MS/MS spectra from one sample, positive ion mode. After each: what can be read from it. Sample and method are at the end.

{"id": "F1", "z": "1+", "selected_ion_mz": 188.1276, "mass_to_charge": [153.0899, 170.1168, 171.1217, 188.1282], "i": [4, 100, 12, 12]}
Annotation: Ion C9H18NO3+, likely [M+H]+ of C9H17NO3; structure open. Class: Fatty Acyls. Retention time: 2.5 min.
Candidates for C9H17NO3 [M+H]+, with the chance of each: 31% 9-amino-9-oxononanoic acid, NC(=O)CCCCCCCC(=O)O; 5% 3-(2-amino-2-oxoethyl)-5-methylhexanoic acid, CC(C)CC(CC(N)=O)CC(=O)O; 64% something else
Peak assignments: 188.1282 C9H18NO3+ (precursor); 170.1168 C9H16NO2+; 153.0899 C9H13O2+

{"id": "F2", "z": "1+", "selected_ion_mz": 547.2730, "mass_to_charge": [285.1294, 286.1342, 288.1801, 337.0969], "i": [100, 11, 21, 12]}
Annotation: Ion C24H44NaO12+, likely [2M+Na]+ of C12H22O6; structure open. Class: Hydroxy acids and derivatives. Another ion of the same compound would help confirm this. Retention time: 3.0 min.

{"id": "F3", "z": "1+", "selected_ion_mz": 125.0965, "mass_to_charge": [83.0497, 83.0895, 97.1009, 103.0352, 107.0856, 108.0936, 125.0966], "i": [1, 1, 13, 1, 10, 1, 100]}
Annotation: Composition C8H13O+; not identified further. Retention time: 3.1 min.
Peak assignments: 125.0966 C8H13O+ (precursor); 107.0856 C8H11+; 97.1009 C7H13+; 83.0497 C5H7O+

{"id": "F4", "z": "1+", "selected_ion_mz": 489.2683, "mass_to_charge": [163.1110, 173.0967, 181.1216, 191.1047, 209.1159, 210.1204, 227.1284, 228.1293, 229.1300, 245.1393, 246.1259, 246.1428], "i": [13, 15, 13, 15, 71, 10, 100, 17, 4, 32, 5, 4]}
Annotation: Composition C24H41O10+; not identified further. Retention time: 3.2 min.
Peak assignments: 245.1393 C12H21O5+; 227.1284 C12H19O4+; 209.1159 C12H17O3+; 191.1047 C12H15O2+; 181.1216 C11H17O2+; 173.0967 C12H13O+; 163.1110 C11H15O+

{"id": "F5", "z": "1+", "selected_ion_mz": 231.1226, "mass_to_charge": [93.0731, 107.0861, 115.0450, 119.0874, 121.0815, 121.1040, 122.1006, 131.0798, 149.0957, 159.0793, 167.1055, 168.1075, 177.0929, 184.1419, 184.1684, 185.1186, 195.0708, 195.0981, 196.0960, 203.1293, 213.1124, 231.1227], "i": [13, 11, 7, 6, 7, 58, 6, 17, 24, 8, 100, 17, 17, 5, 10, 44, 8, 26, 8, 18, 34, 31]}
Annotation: Composition C11H19O5+; not identified further. Retention time: 3.4 min.
Peak assignments: 231.1227 C11H19O5+ (precursor); 213.1124 C11H17O4+; 203.1293 C10H19O4+; 185.1186 C10H17O3+; 177.0929 C11H13O2+; 167.1055 C10H15O2+; 159.0793 C11H11O+; 149.0957 C10H13O+; 107.0861 C8H11+

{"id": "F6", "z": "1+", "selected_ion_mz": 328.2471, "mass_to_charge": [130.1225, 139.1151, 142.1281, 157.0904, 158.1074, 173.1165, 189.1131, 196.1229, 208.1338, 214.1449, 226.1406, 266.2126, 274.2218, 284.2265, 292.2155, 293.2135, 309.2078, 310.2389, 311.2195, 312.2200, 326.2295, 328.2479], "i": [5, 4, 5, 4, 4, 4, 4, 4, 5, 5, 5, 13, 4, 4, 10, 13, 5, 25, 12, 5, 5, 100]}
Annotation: Tentative composition C18H34NO4+. Retention time: 3.5 min.
Peak assignments: 328.2479 C18H34NO4+ (precursor); 311.2195 C18H31O4+; 310.2389 C18H32NO3+; 293.2135 C18H29O3+; 266.2126 C16H28NO2+; 214.1449 C11H20NO3+; 189.1131 C9H17O4+; 173.1165 C9H17O3+; 130.1225 C7H16NO+

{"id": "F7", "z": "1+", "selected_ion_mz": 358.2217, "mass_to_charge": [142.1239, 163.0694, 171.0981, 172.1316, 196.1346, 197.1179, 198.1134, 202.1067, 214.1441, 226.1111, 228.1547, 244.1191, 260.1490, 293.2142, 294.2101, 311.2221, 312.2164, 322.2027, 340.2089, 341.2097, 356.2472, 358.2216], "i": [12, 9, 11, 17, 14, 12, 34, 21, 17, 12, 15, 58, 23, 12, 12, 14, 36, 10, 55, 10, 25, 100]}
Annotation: Tentative composition C18H32NO6+. Retention time: 4.1 min.
Peak assignments: 358.2216 C18H32NO6+ (precursor); 340.2089 C18H30NO5+; 322.2027 C18H28NO4+; 312.2164 C17H30NO4+; 260.1490 C12H22NO5+; 244.1191 C11H18NO5+; 214.1441 C11H20NO3+; 202.1067 C9H16NO4+; 198.1134 C10H16NO3+; 197.1179 C11H17O3+; 196.1346 C11H18NO2+; 172.1316 C9H18NO2+; 142.1239 C8H16NO+

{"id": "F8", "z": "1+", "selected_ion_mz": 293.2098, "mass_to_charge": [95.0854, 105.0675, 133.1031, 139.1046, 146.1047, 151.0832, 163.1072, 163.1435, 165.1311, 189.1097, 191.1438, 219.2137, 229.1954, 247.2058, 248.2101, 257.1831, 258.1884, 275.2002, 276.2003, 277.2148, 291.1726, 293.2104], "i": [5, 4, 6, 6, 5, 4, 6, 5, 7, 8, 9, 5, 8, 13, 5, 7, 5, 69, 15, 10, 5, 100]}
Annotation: Composition C18H29O3+; not identified further. Retention time: 4.3 min.
Peak assignments: 293.2104 C18H29O3+ (precursor); 275.2002 C18H27O2+; 247.2058 C17H27O+; 229.1954 C17H25+; 191.1438 C13H19O+; 95.0854 C7H11+

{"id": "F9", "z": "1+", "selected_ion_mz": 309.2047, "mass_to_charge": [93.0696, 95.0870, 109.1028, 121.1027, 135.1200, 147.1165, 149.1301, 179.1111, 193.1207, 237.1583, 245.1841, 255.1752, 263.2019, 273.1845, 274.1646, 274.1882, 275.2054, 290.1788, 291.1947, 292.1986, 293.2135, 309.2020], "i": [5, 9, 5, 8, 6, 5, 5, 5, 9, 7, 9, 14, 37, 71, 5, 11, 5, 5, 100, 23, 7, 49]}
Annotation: Composition C18H29O4+; not identified further. Retention time: 4.8 min.
Peak assignments: 291.1947 C18H27O3+; 273.1845 C18H25O2+; 263.2019 C17H27O2+; 255.1752 C18H23O+; 193.1207 C12H17O2+; 147.1165 C11H15+; 121.1027 C9H13+; 109.1028 C8H13+; 95.0870 C7H11+; 93.0696 C7H9+

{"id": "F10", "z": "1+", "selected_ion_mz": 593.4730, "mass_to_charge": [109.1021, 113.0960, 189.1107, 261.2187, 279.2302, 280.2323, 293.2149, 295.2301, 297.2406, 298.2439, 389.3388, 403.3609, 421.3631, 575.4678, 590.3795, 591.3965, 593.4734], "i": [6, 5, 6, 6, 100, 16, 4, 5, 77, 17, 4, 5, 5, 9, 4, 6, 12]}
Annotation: Composition C36H65O6+; not identified further. Retention time: 4.9 min.
Peak assignments: 593.4734 C36H65O6+ (precursor); 575.4678 C36H63O5+; 403.3609 C27H47O2+; 389.3388 C26H45O2+; 297.2406 C18H33O3+; 295.2301 C18H31O3+; 279.2302 C18H31O2+; 261.2187 C18H29O+; 189.1107 C9H17O4+; 113.0960 C7H13O+; 109.1021 C8H13+

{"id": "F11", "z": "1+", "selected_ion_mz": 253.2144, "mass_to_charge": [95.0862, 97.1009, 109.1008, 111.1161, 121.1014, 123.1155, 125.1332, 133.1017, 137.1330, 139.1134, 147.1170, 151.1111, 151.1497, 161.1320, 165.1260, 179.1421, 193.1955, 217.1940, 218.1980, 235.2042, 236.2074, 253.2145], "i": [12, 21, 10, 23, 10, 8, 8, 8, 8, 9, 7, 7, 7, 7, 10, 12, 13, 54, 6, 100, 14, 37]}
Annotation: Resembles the [M+H]+ spectrum of FA 20:2 (m/z 309.2788); the precursor differs by -C4H8. (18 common, 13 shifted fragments) That gives C16H28O2 ([M+H]+). Most simply C4H8 fewer (shorter chain), position undetermined. Treat the relationship as a lead only. Retention time: 5.5 min.
Peak assignments: 253.2145 C16H29O2+ (precursor); 235.2042 C16H27O+; 217.1940 C16H25+; 193.1955 C14H25+; 179.1421 C12H19O+; 165.1260 C11H17O+; 151.1111 C10H15O+; 139.1134 C9H15O+; 137.1330 C10H17+; 133.1017 C10H13+; 125.1332 C9H17+; 123.1155 C9H15+; 121.1014 C9H13+; 111.1161 C8H15+; 109.1008 C8H13+; 97.1009 C7H13+; 95.0862 C7H11+

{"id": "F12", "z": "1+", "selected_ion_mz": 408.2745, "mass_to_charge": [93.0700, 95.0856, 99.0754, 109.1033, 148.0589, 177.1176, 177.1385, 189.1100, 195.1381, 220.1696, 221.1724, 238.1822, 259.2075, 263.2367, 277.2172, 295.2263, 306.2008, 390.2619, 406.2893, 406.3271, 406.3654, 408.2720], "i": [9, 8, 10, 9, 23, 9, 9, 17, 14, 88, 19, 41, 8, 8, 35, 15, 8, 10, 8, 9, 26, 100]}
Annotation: Tentative composition C23H38NO5+. Retention time: 5.8 min.
Peak assignments: 408.2720 C23H38NO5+ (precursor); 390.2619 C23H36NO4+; 295.2263 C18H31O3+; 277.2172 C18H29O2+; 263.2367 C18H31O+; 259.2075 C18H27O+; 238.1822 C14H24NO2+; 220.1696 C14H22NO+; 195.1381 C12H19O2+; 148.0589 C5H10NO4+; 95.0856 C7H11+; 93.0700 C7H9+

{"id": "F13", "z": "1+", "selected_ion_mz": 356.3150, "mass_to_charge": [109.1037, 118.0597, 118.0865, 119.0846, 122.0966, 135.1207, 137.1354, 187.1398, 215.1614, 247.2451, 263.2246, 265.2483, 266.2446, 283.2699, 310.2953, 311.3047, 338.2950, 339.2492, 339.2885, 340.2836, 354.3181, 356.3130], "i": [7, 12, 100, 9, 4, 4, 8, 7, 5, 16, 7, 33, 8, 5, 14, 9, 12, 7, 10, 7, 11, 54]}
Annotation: Composition C21H42NO3+; not identified further. Class: Carboxylic acids and derivatives. Retention time: 7.4 min.
Peak assignments: 356.3130 C21H42NO3+ (precursor); 340.2836 C20H38NO3+; 339.2885 C21H39O3+; 122.0966 C8H12N+; 119.0846 C9H11+; 118.0865 C5H12NO2+

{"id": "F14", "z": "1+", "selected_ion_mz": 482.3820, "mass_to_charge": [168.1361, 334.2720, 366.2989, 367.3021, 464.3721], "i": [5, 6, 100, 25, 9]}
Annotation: Formula only (level 4): C28H51NO5, [M+H]+. Retention time: 7.8 min.
Peak assignments: 464.3721 C28H50NO4+; 366.2989 C22H40NO3+; 334.2720 C21H36NO2+

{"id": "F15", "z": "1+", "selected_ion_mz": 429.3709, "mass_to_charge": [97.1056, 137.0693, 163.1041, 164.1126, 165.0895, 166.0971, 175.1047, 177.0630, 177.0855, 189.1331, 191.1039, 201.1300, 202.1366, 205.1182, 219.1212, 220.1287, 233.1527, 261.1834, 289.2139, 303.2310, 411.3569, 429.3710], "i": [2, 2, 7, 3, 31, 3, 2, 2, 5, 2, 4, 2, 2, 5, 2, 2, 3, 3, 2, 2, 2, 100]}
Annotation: Composition C29H49O2+; not identified further. Retention time: 9.1 min.
Peak assignments: 429.3710 C29H49O2+ (precursor); 303.2310 C20H31O2+; 289.2139 C19H29O2+; 261.1834 C17H25O2+; 233.1527 C15H21O2+; 165.0895 C10H13O2+

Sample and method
Organism or sample type: Homo sapiens
Instrument: maXis
Material: skin swab
Treatment: decomposition of donor body outdoors
Clinical group: deceased
Method: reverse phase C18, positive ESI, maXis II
Extract: 80% methanol
Project: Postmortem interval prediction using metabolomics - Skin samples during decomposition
